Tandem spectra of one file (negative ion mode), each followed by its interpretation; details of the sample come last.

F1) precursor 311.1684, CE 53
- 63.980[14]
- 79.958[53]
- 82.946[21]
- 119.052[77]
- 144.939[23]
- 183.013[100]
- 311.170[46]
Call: Likely formula C17H28O3S ([M-H]-, ion C17H27O3S-). Class: Benzene and substituted derivatives. Estimated probability 0.96. Observed at 340 s.
Peaks: 183.013 C8H7O3S-; 311.170 C17H27O3S- precursor
Possible structures for C17H28O3S [M-H]- (probability): C11-LAS, CCCCCCC(CCCC)c1ccc(S(=O)(=O)O)cc1 0.11; 4-undecan-3-ylbenzenesulfonic acid, CCCCCCCCC(CC)c1ccc(S(=O)(=O)O)cc1 0.07; 4-undecan-6-ylbenzenesulfonic acid, CCCCCC(CCCCC)c1ccc(S(=O)(=O)O)cc1 0.05; 4-undecan-4-ylbenzenesulfonic acid, CCCCCCCC(CCC)c1ccc(S(=O)(=O)O)cc1 (in silico) 0.05; none of these 0.72

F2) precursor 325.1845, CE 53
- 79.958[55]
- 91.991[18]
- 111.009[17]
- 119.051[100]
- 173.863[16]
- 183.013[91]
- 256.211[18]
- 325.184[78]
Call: Likely formula C18H30O3S ([M-H]-, ion C18H29O3S-). Class: Benzene and substituted derivatives. Estimated probability 0.94. Observed at 1952 s.
Peaks: 111.009 C5H3O3-; 119.051 C8H7O-; 183.013 C8H7O3S-; 325.184 C18H29O3S- precursor
Possible structures for C18H30O3S [M-H]- (probability): 4-dodecan-3-ylbenzenesulfonic acid, CCCCCCCCCC(CC)c1ccc(S(=O)(=O)O)cc1 0.14; 2-dodecan-3-ylbenzenesulfonic acid, CCCCCCCCCC(CC)c1ccccc1S(=O)(=O)O 0.05; 4-dodecan-2-ylbenzenesulfonic acid, CCCCCCCCCCC(C)c1ccc(S(=O)(=O)O)cc1 0.05; none of these 0.76

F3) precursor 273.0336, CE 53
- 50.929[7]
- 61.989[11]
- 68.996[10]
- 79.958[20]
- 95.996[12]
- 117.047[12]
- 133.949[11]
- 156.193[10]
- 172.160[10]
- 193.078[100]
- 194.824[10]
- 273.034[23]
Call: Composition C13H9N2O3S-; not identified further. Class: Benzimidazoles. Estimated probability 1.00. Observed at 407 s.
Peaks: 95.996 C3N2O2-•; 193.078 C13H9N2-; 273.034 C13H9N2O3S- precursor

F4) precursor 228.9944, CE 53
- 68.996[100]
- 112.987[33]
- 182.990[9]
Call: Composition C4H3F6O4-; not identified further. Class: Organooxygen compounds. Estimated probability 0.99. Observed at 368 s.
Peaks: 68.996 CF3-; 182.990 C3HF6O2-

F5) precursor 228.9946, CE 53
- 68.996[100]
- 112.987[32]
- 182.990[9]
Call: Composition C4H3F6O4-; not identified further. Class: Organooxygen compounds. Estimated probability 0.99. Observed at 1569 s.
Peaks: 68.996 CF3-; 182.990 C3HF6O2-

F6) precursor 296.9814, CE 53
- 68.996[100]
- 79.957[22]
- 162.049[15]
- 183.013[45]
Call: Composition C5H4F6NaO6-; not identified further. Another ion of the same compound would help confirm this. Estimated probability 0.90. Observed at 1962 s.

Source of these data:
MS platform: Thermo Q Exactive Orbitrap
Run type: blank
Study: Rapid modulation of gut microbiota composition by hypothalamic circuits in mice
